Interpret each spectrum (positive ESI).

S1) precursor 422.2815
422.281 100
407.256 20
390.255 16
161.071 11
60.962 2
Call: Composition C26H36N3O2+; not identified further. tR 4339 s.
Ranked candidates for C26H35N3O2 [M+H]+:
COc1cc(-c2ccc[nH]2)[nH]c1C=C1C=CC(CCCCCCCCCCC(C)=O)=N1 (in silico), p=11%
not listed, p=89%
Peak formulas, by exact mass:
422.281 C26H36N3O2+ precursor
407.256 C25H33N3O2+•
390.255 C25H32N3O+
161.071 C9H9N2O+

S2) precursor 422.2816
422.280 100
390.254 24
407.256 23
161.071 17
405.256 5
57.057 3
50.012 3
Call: Composition C26H36N3O2+; not identified further. tR 4340 s.
Ranked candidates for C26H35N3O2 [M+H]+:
COc1cc(-c2ccc[nH]2)[nH]c1C=C1C=CC(CCCCCCCCCCC(C)=O)=N1 (in silico), p=11%
not listed, p=89%
Peak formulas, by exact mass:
422.280 C26H36N3O2+ precursor
407.256 C25H33N3O2+•
405.256 C26H33N2O2+
390.254 C25H32N3O+
161.071 C9H9N2O+

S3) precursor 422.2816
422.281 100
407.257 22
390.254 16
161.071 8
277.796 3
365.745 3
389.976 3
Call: Composition C26H36N3O2+; not identified further. tR 4342 s.
Ranked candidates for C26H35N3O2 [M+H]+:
COc1cc(-c2ccc[nH]2)[nH]c1C=C1C=CC(CCCCCCCCCCC(C)=O)=N1 (in silico), p=11%
not listed, p=89%
Peak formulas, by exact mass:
422.281 C26H36N3O2+ precursor
407.257 C25H33N3O2+•
390.254 C25H32N3O+
161.071 C9H9N2O+

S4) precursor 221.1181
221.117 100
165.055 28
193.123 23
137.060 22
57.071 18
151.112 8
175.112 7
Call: C13H17O3+; most likely C13H16O3 as [M+H]+. No structure assigned. tR 4343 s.
Ranked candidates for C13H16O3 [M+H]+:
8-methoxy-2,2-dimethyl-3,4-dihydrochromene-6-carbaldehyde, COc1cc(C=O)cc2c1OC(C)(C)CC2, p=20%
7-methoxy-2,2-dimethyl-3,4-dihydrochromene-6-carbaldehyde, COc1cc2c(cc1C=O)CCC(C)(C)O2, p=4%
2-hydroxy-4-methoxy-5-(2-methylbut-3-en-2-yl)benzaldehyde, C=CC(C)(C)c1cc(C=O)c(O)cc1OC, p=3%
not listed, p=73%
Peak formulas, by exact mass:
221.117 C13H17O3+ precursor
193.123 C12H17O2+
175.112 C12H15O+
165.055 C9H9O3+
151.112 C10H15O+
137.060 C8H9O2+

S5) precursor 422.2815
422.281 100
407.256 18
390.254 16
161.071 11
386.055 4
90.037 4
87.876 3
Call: Composition C26H36N3O2+; not identified further. tR 4344 s.
Ranked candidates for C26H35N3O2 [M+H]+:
COc1cc(-c2ccc[nH]2)[nH]c1C=C1C=CC(CCCCCCCCCCC(C)=O)=N1 (in silico), p=11%
not listed, p=89%
Peak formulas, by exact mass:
422.281 C26H36N3O2+ precursor
407.256 C25H33N3O2+•
390.254 C25H32N3O+
161.071 C9H9N2O+

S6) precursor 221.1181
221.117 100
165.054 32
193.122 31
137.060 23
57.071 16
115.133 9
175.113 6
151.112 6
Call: Composition C13H17O3+; not identified further. tR 4344 s.
Peak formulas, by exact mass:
221.117 C13H17O3+ precursor
193.122 C12H17O2+
175.113 C12H15O+
165.054 C9H9O3+
151.112 C10H15O+
137.060 C8H9O2+
57.071 C4H9+

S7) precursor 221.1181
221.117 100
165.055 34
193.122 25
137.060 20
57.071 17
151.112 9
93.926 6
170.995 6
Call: C13H17O3+; most likely C13H16O3 as [M+H]+. No structure assigned. tR 4346 s.
Ranked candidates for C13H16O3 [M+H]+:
8-methoxy-2,2-dimethyl-3,4-dihydrochromene-6-carbaldehyde, COc1cc(C=O)cc2c1OC(C)(C)CC2, p=20%
7-methoxy-2,2-dimethyl-3,4-dihydrochromene-6-carbaldehyde, COc1cc2c(cc1C=O)CCC(C)(C)O2, p=4%
2-hydroxy-4-methoxy-5-(2-methylbut-3-en-2-yl)benzaldehyde, C=CC(C)(C)c1cc(C=O)c(O)cc1OC, p=3%
not listed, p=73%
Peak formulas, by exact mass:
221.117 C13H17O3+ precursor
193.122 C12H17O2+
165.055 C9H9O3+
151.112 C10H15O+
137.060 C8H9O2+
57.071 C4H9+

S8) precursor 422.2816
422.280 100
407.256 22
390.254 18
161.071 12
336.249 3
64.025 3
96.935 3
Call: Composition C26H36N3O2+; not identified further. tR 4347 s.
Ranked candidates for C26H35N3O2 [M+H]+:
COc1cc(-c2ccc[nH]2)[nH]c1C=C1C=CC(CCCCCCCCCCC(C)=O)=N1 (in silico), p=11%
not listed, p=89%
Peak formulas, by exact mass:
422.280 C26H36N3O2+ precursor
407.256 C25H33N3O2+•
390.254 C25H32N3O+
161.071 C9H9N2O+

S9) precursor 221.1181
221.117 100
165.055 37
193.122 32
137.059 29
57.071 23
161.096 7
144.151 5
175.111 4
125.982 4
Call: Composition C13H17O3+; not identified further. tR 4347 s.
Peak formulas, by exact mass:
221.117 C13H17O3+ precursor
193.122 C12H17O2+
165.055 C9H9O3+
161.096 C11H13O+
137.059 C8H9O2+
57.071 C4H9+

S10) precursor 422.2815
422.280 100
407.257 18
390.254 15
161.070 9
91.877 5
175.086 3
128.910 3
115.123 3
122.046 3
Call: Composition C26H36N3O2+; not identified further. tR 4348 s.
Ranked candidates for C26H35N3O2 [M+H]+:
COc1cc(-c2ccc[nH]2)[nH]c1C=C1C=CC(CCCCCCCCCCC(C)=O)=N1 (in silico), p=11%
not listed, p=89%
Peak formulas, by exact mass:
422.280 C26H36N3O2+ precursor
407.257 C25H33N3O2+•
390.254 C25H32N3O+
175.086 C10H11N2O+
161.070 C9H9N2O+
115.123 C6H15N2+

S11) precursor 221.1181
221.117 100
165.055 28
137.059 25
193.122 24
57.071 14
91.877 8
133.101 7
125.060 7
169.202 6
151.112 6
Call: C13H17O3+; most likely C13H16O3 as [M+H]+. No structure assigned. tR 4349 s.
Ranked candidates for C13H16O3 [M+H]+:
8-methoxy-2,2-dimethyl-3,4-dihydrochromene-6-carbaldehyde, COc1cc(C=O)cc2c1OC(C)(C)CC2, p=20%
7-methoxy-2,2-dimethyl-3,4-dihydrochromene-6-carbaldehyde, COc1cc2c(cc1C=O)CCC(C)(C)O2, p=4%
2-hydroxy-4-methoxy-5-(2-methylbut-3-en-2-yl)benzaldehyde, C=CC(C)(C)c1cc(C=O)c(O)cc1OC, p=3%
not listed, p=73%
Peak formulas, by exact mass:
221.117 C13H17O3+ precursor
193.122 C12H17O2+
165.055 C9H9O3+
151.112 C10H15O+
137.059 C8H9O2+
133.101 C10H13+
125.060 C7H9O2+
57.071 C4H9+

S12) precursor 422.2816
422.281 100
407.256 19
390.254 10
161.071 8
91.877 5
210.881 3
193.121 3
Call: Composition C26H36N3O2+; not identified further. tR 4350 s.
Ranked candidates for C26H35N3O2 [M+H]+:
COc1cc(-c2ccc[nH]2)[nH]c1C=C1C=CC(CCCCCCCCCCC(C)=O)=N1 (in silico), p=11%
not listed, p=89%
Peak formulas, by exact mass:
422.281 C26H36N3O2+ precursor
407.256 C25H33N3O2+•
390.254 C25H32N3O+
193.121 C10H15N3O+•
161.071 C9H9N2O+

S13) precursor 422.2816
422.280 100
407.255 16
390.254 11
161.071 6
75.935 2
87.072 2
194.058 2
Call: Composition C26H36N3O2+; not identified further. tR 4353 s.
Ranked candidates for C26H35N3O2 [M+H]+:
COc1cc(-c2ccc[nH]2)[nH]c1C=C1C=CC(CCCCCCCCCCC(C)=O)=N1 (in silico), p=11%
not listed, p=89%
Peak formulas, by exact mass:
422.280 C26H36N3O2+ precursor
407.255 C25H33N3O2+•
390.254 C25H32N3O+
161.071 C9H9N2O+

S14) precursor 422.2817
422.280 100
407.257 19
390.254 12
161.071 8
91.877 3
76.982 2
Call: Composition C26H36N3O2+; not identified further. tR 4355 s.
Ranked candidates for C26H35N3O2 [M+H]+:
COc1cc(-c2ccc[nH]2)[nH]c1C=C1C=CC(CCCCCCCCCCC(C)=O)=N1 (in silico), p=11%
not listed, p=89%
Peak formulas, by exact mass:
422.280 C26H36N3O2+ precursor
407.257 C25H33N3O2+•
390.254 C25H32N3O+
161.071 C9H9N2O+

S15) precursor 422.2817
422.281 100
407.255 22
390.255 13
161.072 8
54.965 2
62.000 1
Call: Composition C26H36N3O2+; not identified further. tR 4358 s.
Ranked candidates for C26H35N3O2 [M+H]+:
COc1cc(-c2ccc[nH]2)[nH]c1C=C1C=CC(CCCCCCCCCCC(C)=O)=N1 (in silico), p=11%
not listed, p=89%
Peak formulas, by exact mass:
422.281 C26H36N3O2+ precursor
407.255 C25H33N3O2+•
390.255 C25H32N3O+
161.072 C9H9N2O+

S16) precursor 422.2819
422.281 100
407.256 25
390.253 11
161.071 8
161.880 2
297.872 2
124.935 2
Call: Composition C26H36N3O2+; not identified further. tR 4362 s.
Ranked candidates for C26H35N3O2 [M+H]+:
COc1cc(-c2ccc[nH]2)[nH]c1C=C1C=CC(CCCCCCCCCCC(C)=O)=N1 (in silico), p=11%
not listed, p=89%
Peak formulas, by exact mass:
422.281 C26H36N3O2+ precursor
407.256 C25H33N3O2+•
390.253 C25H32N3O+
161.071 C9H9N2O+

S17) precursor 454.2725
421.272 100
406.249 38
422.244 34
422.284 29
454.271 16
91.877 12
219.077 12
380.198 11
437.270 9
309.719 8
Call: Not annotated. tR 4387 s.

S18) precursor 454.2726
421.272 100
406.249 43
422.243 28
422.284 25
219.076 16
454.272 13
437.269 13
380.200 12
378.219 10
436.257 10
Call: Not annotated. tR 4389 s.

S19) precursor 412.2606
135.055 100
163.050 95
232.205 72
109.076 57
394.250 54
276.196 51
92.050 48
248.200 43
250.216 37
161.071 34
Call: Tentative composition C24H34N3O3+. tR 4393 s.
Peak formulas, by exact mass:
394.250 C24H32N3O2+
276.196 C17H26NO2+
250.216 C16H28NO+
248.200 C16H26NO+
232.205 C16H26N+
163.050 C8H7N2O2+
161.071 C9H9N2O+
135.055 C7H7N2O+
109.076 C6H9N2+
92.050 C6H6N+

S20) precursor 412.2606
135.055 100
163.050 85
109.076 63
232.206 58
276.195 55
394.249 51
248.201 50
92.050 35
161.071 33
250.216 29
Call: Tentative composition C24H34N3O3+. tR 4395 s.
Peak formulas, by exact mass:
394.249 C24H32N3O2+
276.195 C17H26NO2+
250.216 C16H28NO+
248.201 C16H26NO+
232.206 C16H26N+
163.050 C8H7N2O2+
161.071 C9H9N2O+
135.055 C7H7N2O+
109.076 C6H9N2+
92.050 C6H6N+

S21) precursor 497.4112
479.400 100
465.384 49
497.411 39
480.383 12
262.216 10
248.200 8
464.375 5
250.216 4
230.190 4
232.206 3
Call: Tentative composition C32H53N2O2+. tR 4411 s.
Peak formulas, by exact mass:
497.411 C32H53N2O2+ precursor
480.383 C32H50NO2+
479.400 C32H51N2O+
465.384 C31H49N2O+
262.216 C17H28NO+
250.216 C16H28NO+
248.200 C16H26NO+

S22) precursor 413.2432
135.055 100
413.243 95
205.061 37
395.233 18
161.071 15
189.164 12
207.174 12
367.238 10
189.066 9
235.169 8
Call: Formula C24H32N2O4 ([M+H]+), rings plus double bonds: 10. No structure assigned. tR 4425 s.
Peak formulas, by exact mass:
413.243 C24H33N2O4+ precursor
395.233 C24H31N2O3+
367.238 C23H31N2O2+
235.169 C15H23O2+
207.174 C14H23O+
205.061 C10H9N2O3+
189.164 C14H21+
189.066 C10H9N2O2+
161.071 C9H9N2O+
135.055 C7H7N2O+

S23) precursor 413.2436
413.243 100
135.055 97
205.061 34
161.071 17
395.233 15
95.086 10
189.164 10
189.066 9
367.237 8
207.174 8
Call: Formula C24H32N2O4 ([M+H]+), rings plus double bonds: 10. No structure assigned. tR 4427 s.
Peak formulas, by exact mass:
413.243 C24H33N2O4+ precursor
395.233 C24H31N2O3+
367.237 C23H31N2O2+
207.174 C14H23O+
205.061 C10H9N2O3+
189.164 C14H21+
189.066 C10H9N2O2+
161.071 C9H9N2O+
135.055 C7H7N2O+
95.086 C7H11+

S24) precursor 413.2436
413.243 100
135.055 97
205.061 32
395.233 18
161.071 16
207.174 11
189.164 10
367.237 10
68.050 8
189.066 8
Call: C24H33N2O4+ fits the precursor and fragments; [M+H]+ of C24H32N2O4. Structure not assigned. tR 4428 s.
Peak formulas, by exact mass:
413.243 C24H33N2O4+ precursor
395.233 C24H31N2O3+
367.237 C23H31N2O2+
207.174 C14H23O+
205.061 C10H9N2O3+
189.164 C14H21+
189.066 C10H9N2O2+
161.071 C9H9N2O+
135.055 C7H7N2O+
68.050 C4H6N+

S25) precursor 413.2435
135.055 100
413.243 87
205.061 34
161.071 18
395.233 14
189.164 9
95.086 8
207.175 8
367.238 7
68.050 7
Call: Ion C24H33N2O4+; neutral C24H32N2O4, RDBE 10; structure open. tR 4429 s.
Peak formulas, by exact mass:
413.243 C24H33N2O4+ precursor
395.233 C24H31N2O3+
367.238 C23H31N2O2+
207.175 C14H23O+
205.061 C10H9N2O3+
189.164 C14H21+
161.071 C9H9N2O+
135.055 C7H7N2O+
95.086 C7H11+
68.050 C4H6N+

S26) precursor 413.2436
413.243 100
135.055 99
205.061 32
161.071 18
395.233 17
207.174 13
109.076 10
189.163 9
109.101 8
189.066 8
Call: C24H33N2O4+ fits the precursor and fragments; [M+H]+ of C24H32N2O4. Structure not assigned. tR 4432 s.
Peak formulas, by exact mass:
413.243 C24H33N2O4+ precursor
395.233 C24H31N2O3+
207.174 C14H23O+
205.061 C10H9N2O3+
189.163 C14H21+
189.066 C10H9N2O2+
161.071 C9H9N2O+
135.055 C7H7N2O+
109.101 C8H13+
109.076 C6H9N2+

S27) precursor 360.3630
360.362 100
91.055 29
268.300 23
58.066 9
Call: Cetalkonium, CCCCCCCCCCCCCCCC[N+](C)(C)Cc1ccccc1 or a close isomer (C25H46N, [M]+). Likely class: Benzene and substituted derivatives. tR 4433 s.
Ranked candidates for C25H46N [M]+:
Cetalkonium, CCCCCCCCCCCCCCCC[N+](C)(C)Cc1ccccc1, p=97%
not listed, p=3%
Peak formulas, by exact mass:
360.362 C25H46N+ precursor
268.300 C18H38N+
91.055 C7H7+
58.066 C3H8N+

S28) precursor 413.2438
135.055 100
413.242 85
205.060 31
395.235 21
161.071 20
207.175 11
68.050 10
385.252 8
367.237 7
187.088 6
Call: Formula only (level 4): C24H32N2O4, [M+H]+. tR 4434 s.
Peak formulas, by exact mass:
413.242 C24H33N2O4+ precursor
395.235 C24H31N2O3+
385.252 C23H33N2O3+
207.175 C14H23O+
205.060 C10H9N2O3+
187.088 C11H11N2O+
161.071 C9H9N2O+
135.055 C7H7N2O+
68.050 C4H6N+

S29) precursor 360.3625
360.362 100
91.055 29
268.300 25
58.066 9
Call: Cetalkonium, CCCCCCCCCCCCCCCC[N+](C)(C)Cc1ccccc1 or a close isomer (C25H46N, [M]+). Likely class: Benzene and substituted derivatives. tR 4435 s.
Ranked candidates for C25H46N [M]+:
Cetalkonium, CCCCCCCCCCCCCCCC[N+](C)(C)Cc1ccccc1, p=97%
not listed, p=3%
Peak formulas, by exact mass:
360.362 C25H46N+ precursor
268.300 C18H38N+
91.055 C7H7+
58.066 C3H8N+

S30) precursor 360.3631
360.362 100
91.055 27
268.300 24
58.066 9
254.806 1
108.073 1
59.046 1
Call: Composition C25H46N+; not identified further. Likely class: Benzene and substituted derivatives. tR 4437 s.
Peak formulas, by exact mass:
360.362 C25H46N+ precursor
268.300 C18H38N+
91.055 C7H7+
58.066 C3H8N+

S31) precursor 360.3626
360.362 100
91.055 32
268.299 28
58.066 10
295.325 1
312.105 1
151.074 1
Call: Composition C25H46N+; not identified further. Likely class: Benzene and substituted derivatives. tR 4438 s.
Peak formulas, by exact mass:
360.362 C25H46N+ precursor
268.299 C18H38N+
91.055 C7H7+
58.066 C3H8N+

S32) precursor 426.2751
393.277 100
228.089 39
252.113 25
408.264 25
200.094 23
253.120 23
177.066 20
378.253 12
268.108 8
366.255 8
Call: Best formula C25H35N3O3 as [M+H]+; not identified further. tR 4447 s.
Peak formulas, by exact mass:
408.264 C25H34N3O2+
366.255 C23H32N3O+
268.108 C15H14N3O2+
253.120 C15H15N3O+•
252.113 C15H14N3O+
228.089 C13H12N2O2+•
200.094 C12H12N2O+•
177.066 C9H9N2O2+

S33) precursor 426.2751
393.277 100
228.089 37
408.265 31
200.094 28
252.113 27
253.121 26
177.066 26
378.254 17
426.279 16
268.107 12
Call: Formula C25H35N3O3 ([M+H]+), rings plus double bonds: 10. No structure assigned. tR 4450 s.
Peak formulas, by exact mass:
426.279 C25H36N3O3+ precursor
408.265 C25H34N3O2+
378.254 C24H32N3O+
253.121 C15H15N3O+•
252.113 C15H14N3O+
228.089 C13H12N2O2+•
200.094 C12H12N2O+•
177.066 C9H9N2O2+

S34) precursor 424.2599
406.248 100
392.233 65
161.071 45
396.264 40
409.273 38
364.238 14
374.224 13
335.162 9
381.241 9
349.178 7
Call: Best formula C25H33N3O3 as [M+H]+; not identified further. tR 4453 s.
Peak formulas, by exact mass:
406.248 C25H32N3O2+
396.264 C24H34N3O2+
392.233 C24H30N3O2+
374.224 C24H28N3O+
364.238 C23H30N3O+
161.071 C9H9N2O+

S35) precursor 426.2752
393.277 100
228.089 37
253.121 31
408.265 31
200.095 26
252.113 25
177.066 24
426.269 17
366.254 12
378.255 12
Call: Best formula C25H35N3O3 as [M+H]+; not identified further. tR 4455 s.
Peak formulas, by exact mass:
408.265 C25H34N3O2+
378.255 C24H32N3O+
366.254 C23H32N3O+
253.121 C15H15N3O+•
252.113 C15H14N3O+
228.089 C13H12N2O2+•
200.095 C12H12N2O+•
177.066 C9H9N2O2+

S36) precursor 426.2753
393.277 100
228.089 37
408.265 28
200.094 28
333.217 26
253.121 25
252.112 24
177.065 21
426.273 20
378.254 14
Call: Ion C25H36N3O3+; neutral C25H35N3O3, RDBE 10; structure open. tR 4457 s.
Peak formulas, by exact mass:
426.273 C25H36N3O3+ precursor
408.265 C25H34N3O2+
378.254 C24H32N3O+
333.217 C19H29N2O3+
253.121 C15H15N3O+•
252.112 C15H14N3O+
228.089 C13H12N2O2+•
200.094 C12H12N2O+•
177.065 C9H9N2O2+

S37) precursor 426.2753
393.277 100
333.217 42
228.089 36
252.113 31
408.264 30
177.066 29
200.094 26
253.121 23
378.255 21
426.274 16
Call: Level 4: C25H35N3O3 | [M+H]+. tR 4458 s.
Peak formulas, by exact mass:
426.274 C25H36N3O3+ precursor
408.264 C25H34N3O2+
378.255 C24H32N3O+
333.217 C19H29N2O3+
253.121 C15H15N3O+•
252.113 C15H14N3O+
228.089 C13H12N2O2+•
200.094 C12H12N2O+•
177.066 C9H9N2O2+

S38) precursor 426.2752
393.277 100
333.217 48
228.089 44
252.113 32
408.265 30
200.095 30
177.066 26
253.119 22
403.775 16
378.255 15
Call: Formula C25H35N3O3 ([M+H]+), rings plus double bonds: 10. No structure assigned. tR 4461 s.
Peak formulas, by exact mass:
408.265 C25H34N3O2+
378.255 C24H32N3O+
333.217 C19H29N2O3+
252.113 C15H14N3O+
228.089 C13H12N2O2+•
200.095 C12H12N2O+•
177.066 C9H9N2O2+

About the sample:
Organism or sample type: Streptomyces coelicolor
MS platform: Diones UltiMate 3000
Preparation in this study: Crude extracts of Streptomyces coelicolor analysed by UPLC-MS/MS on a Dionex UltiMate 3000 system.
Project: Streptomyces data August 2019
